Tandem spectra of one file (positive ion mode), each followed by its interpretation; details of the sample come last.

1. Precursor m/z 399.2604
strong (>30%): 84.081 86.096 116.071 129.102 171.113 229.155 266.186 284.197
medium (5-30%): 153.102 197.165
Likely formula C19H34N4O5 ([M+H]+, ion C19H35N4O5+). (p = 1.00). Observed at 2.5 min.
Fragment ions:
84.081 C5H10N+
86.096 C5H12N+
116.071 C5H10NO2+
129.102 C6H13N2O+
153.102 C8H13N2O+
171.113 C8H15N2O2+
197.165 C11H21N2O+
229.155 C11H21N2O3+
266.186 C14H24N3O2+
284.197 C14H26N3O3+

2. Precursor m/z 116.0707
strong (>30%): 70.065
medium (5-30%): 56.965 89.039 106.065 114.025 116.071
Ion formula C5H10NO2+; adduct and structure open. Class: Carboxylic acids and derivatives. Possibly formed in the source. (p = 1.00). Observed at 2.4 min.
Fragment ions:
70.065 C4H8N+
116.071 precursor

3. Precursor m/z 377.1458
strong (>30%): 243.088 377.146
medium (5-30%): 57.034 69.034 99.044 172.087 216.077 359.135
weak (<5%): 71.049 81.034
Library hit: Riboflavin; C17H20N4O6; [M+H]+; Cc1cc2nc3c(=O)[nH]c(=O)nc-3n(CC(O)C(O)C(O)CO)c2cc1C. Belongs to Pteridines and derivatives. Observed at 2.5 min.
Fragment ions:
57.034 C3H5O+
69.034 C4H5O+
71.049 C4H7O+
81.034 C5H5O+
99.044 C5H7O2+
172.087 C10H10N3+
216.077 C11H10N3O2+
243.088 C12H11N4O2+ from *n1c2nc(=O)[nH]c(=O)c-2nc2cc(C)c(C)cc21
359.135 C17H19N4O5+
377.146 precursor

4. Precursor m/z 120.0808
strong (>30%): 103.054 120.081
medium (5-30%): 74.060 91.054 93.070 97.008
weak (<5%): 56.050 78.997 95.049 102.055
Ion formula C8H10N+; adduct and structure open. (p = 1.00). Observed at 2.4 min.
Fragment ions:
56.050 C3H6N+
91.054 C7H7+
93.070 C7H9+
103.054 C8H7+
120.081 precursor

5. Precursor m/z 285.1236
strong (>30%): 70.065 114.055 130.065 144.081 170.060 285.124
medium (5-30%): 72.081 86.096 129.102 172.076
Ion formula C16H17N2O3+; adduct and structure open. Class: Carboxylic acids and derivatives. (p = 0.99). Observed at 2.5 min.
Fragment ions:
70.065 C4H8N+
72.081 C4H10N+
114.055 C5H8NO2+
130.065 C9H8N+
144.081 C10H10N+
170.060 C11H8NO+
172.076 C11H10NO+
285.124 precursor

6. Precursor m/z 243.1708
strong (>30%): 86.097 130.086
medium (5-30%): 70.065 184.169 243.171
Likely formula C12H22N2O3 ([M+H]+, ion C12H23N2O3+). Class: Carboxylic acids and derivatives. (p = 0.98). Observed at 2.4 min.
Fragment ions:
70.065 C4H8N+
86.097 C5H12N+
130.086 C6H12NO2+
184.169 C11H22NO+
243.171 precursor

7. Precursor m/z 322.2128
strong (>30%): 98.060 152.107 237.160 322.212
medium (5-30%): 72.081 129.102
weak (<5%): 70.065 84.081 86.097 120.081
Likely formula C17H27N3O3 ([M+H]+, ion C17H28N3O3+). (p = 0.72). Observed at 2.5 min.
Fragment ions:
70.065 C4H8N+
72.081 C4H10N+
84.081 C5H10N+
86.097 C5H12N+
98.060 C5H8NO+
120.081 C8H10N+
129.102 C6H13N2O+
152.107 C9H14NO+
237.160 C13H21N2O2+
322.212 precursor

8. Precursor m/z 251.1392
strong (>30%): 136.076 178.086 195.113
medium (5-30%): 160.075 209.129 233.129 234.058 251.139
Tentative composition C13H19N2O3+. (p = 0.67). Observed at 2.3 min.
Fragment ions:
136.076 C8H10NO+
160.075 C10H10NO+
178.086 C10H12NO2+
195.113 C10H15N2O2+
209.129 C11H17N2O2+
233.129 C13H17N2O2+
251.139 precursor

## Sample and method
Source given for the study: environmental samples
MS platform: Q Exactive
Method: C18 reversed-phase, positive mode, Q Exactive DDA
Project: Earth Microbiome Project - EMP500 - Metabolomics v2 - Q-Exactive
Tags: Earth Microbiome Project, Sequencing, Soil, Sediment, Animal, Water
